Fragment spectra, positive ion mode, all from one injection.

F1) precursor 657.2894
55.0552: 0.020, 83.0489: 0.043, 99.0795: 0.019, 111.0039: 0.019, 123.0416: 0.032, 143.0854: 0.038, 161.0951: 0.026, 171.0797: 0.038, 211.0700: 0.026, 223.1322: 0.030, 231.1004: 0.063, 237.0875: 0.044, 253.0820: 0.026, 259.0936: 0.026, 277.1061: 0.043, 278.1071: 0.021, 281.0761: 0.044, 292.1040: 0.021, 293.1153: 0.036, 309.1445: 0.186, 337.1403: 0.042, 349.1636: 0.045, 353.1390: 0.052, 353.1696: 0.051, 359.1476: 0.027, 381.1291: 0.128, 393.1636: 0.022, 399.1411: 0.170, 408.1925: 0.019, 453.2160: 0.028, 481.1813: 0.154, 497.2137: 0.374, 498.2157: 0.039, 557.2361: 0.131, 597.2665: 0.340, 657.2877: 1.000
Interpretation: C33H46NaO12+; most likely C33H46O12 as [M+Na]+. No structure assigned. Likely class: Carboxylic acids and derivatives. (p = 0.94). Retention time: 3.6 min.
Possible structures for C33H46O12 [M+Na]+ (probability): CC=C(C)C(=O)OC1C(C)=C2C(C1OC(=O)CCC(C)C)C(C)(OC(C)=O)CC(OC(=O)C=C(C)C)C1(O)C2OC(=O)C1(C)O, p=19%; CC=C(C)C(=O)OC1C(C)=C2C(C1OC(=O)CCCCC)C(C)(OC(C)=O)CC(OC(=O)C=C(C)C)C1(O)C2OC(=O)C1(C)O (in silico), p=6%; something else, p=75%
Annotated peaks: 657.2877: C33H46NaO12+ precursor; 597.2665: C31H42NaO10+ (C2H4O2 lost); 481.1813: C25H30NaO8+; 381.1291: C20H22NaO6+; 353.1696: C20H26NaO4+; 349.1636: C19H25O6+; 337.1403: C19H22NaO4+; 309.1445: C18H22NaO3+; 281.0761: C15H14NaO4+; 277.1061: C15H17O5+; 259.0936: C13H16NaO4+; 253.0820: C14H14NaO3+; 237.0875: C14H14NaO2+; 231.1004: C14H15O3+; 223.1322: C13H19O3+; 171.0797: C12H11O+; 161.0951: C11H13O+; 143.0854: C11H11+; 123.0416: C5H8NaO2+; 99.0795: C6H11O+; 83.0489: C5H7O+

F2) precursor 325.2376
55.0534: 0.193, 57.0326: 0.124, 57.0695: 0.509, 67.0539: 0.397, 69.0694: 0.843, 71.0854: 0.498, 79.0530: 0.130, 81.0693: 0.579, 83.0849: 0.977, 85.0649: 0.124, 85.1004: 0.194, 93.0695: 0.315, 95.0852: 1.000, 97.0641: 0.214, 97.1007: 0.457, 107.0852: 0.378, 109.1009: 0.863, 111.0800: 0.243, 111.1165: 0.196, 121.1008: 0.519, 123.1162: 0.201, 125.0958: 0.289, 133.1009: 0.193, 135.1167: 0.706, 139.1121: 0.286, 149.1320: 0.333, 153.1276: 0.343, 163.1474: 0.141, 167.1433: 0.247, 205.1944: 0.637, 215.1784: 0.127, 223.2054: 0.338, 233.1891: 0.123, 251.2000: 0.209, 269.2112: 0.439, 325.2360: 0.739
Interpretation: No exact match. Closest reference: MG 16:1 ([M+H-H2O]+ 311.2581), shifted by +13.9793 (+O -H2). 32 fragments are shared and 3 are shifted. That gives C19H33O4+. Likely change: CH2 oxidized to a carbonyl. The formula is firmer than the structure. Retention time: 3.7 min.
Annotated peaks: 325.2360: C19H33O4+ precursor; 251.2000: C16H27O2+ (C3H6O2 lost); 233.1891: C16H25O+ (C3H8O3 lost); 167.1433: C11H19O+; 163.1474: C12H19+; 153.1276: C10H17O+; 149.1320: C11H17+; 139.1121: C9H15O+; 135.1167: C10H15+; 125.0958: C8H13O+; 123.1162: C9H15+; 121.1008: C9H13+; 111.1165: C8H15+; 111.0800: C7H11O+; 109.1009: C8H13+; 107.0852: C8H11+; 97.1007: C7H13+; 97.0641: C6H9O+; 95.0852: C7H11+; 93.0695: C7H9+; 85.1004: C6H13+; 85.0649: C5H9O+; 83.0849: C6H11+; 81.0693: C6H9+; 71.0854: C5H11+; 69.0694: C5H9+; 67.0539: C5H7+; 57.0695: C4H9+; 57.0326: C3H5O+; 55.0534: C4H7+

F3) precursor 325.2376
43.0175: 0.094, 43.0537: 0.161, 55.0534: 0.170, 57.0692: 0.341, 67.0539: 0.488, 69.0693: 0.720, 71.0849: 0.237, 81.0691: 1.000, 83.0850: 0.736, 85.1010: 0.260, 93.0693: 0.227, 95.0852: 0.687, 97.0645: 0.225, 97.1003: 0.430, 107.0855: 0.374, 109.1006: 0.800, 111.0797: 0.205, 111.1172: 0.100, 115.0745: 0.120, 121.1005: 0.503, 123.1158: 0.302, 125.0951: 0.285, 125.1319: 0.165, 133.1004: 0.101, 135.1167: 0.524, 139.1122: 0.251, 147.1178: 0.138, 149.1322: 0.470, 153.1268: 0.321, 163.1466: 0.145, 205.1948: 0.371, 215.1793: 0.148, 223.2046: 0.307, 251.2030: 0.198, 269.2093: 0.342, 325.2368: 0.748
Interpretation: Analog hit: MG 16:1 | [M+H-H2O]+ | delta +13.9793 | +O -H2. 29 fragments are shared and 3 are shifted. Ion formula C19H33O4+. Probably CH2 oxidized to a carbonyl; the site is not known. Treat the relationship as a lead only. Retention time: 3.8 min.
Annotated peaks: 325.2368: C19H33O4+ precursor; 153.1268: C10H17O+; 149.1322: C11H17+; 139.1122: C9H15O+; 135.1167: C10H15+; 125.1319: C9H17+; 125.0951: C8H13O+; 123.1158: C9H15+; 121.1005: C9H13+; 111.1172: C8H15+; 111.0797: C7H11O+; 109.1006: C8H13+; 107.0855: C8H11+; 97.1003: C7H13+; 97.0645: C6H9O+; 95.0852: C7H11+; 93.0693: C7H9+; 85.1010: C6H13+; 83.0850: C6H11+; 81.0691: C6H9+; 71.0849: C5H11+; 69.0693: C5H9+; 67.0539: C5H7+; 57.0692: C4H9+; 55.0534: C4H7+

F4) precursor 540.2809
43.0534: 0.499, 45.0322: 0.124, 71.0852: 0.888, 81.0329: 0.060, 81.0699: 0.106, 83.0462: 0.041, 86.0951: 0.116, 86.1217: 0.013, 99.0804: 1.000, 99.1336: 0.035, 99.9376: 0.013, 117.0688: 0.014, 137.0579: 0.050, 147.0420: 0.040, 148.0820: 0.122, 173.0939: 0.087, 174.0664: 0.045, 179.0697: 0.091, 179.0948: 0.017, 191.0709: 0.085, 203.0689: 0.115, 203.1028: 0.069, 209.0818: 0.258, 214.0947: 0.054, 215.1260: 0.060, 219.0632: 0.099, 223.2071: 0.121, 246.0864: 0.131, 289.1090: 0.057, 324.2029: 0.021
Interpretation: C27H42NO10+; most likely C27H38O10 as [M+NH4]+. No structure assigned. Likely class: Benzodioxoles. (p = 0.92). Retention time: 3.8 min.
Possible structures for C27H38O10 [M+NH4]+ (probability): Neohelmanthicin C, CC=C(C)C(=O)OC(c1cc(OC)c2c(c1)OCO2)C(C)OC(=O)C(C)(O)C(C)OC(=O)CCCCC, p=33%; something else, p=67%
Annotated peaks: 203.0689: C12H11O3+; 191.0709: C11H11O3+; 179.0697: C10H11O3+; 99.0804: C6H11O+; 81.0699: C6H9+; 81.0329: C5H5O+; 71.0852: C5H11+; 43.0534: C3H7+

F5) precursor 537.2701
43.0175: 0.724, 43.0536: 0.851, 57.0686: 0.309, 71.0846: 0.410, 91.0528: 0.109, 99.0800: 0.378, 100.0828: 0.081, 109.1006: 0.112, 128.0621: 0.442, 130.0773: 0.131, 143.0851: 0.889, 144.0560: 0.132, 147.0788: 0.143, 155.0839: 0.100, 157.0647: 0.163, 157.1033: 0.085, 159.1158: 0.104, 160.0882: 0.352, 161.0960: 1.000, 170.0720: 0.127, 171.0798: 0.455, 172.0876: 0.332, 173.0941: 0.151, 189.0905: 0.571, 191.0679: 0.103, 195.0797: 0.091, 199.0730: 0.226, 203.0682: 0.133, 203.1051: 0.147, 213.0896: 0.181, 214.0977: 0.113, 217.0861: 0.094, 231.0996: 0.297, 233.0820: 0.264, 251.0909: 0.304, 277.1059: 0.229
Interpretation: The ion is C28H41O10+. (p = 0.93). Retention time: 3.8 min.
Annotated peaks: 277.1059: C15H17O5+; 251.0909: C13H15O5+; 217.0861: C13H13O3+; 214.0977: C14H14O2+•; 213.0896: C14H13O2+; 203.1051: C13H15O2+; 195.0797: C14H11O+; 189.0905: C12H13O2+; 172.0876: C12H12O+•; 171.0798: C12H11O+; 170.0720: C12H10O+•; 161.0960: C11H13O+; 160.0882: C11H12O+•; 159.1158: C12H15+; 157.0647: C11H9O+; 144.0560: C10H8O+•; 143.0851: C11H11+; 130.0773: C10H10+•; 128.0621: C10H8+•; 109.1006: C8H13+; 99.0800: C6H11O+; 71.0846: C5H11+; 43.0536: C3H7+; 43.0175: C2H3O+

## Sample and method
Species: Thapsia garganica
Preparation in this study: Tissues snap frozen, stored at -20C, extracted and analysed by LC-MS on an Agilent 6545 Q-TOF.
Title: Thapsia Chemical Defense
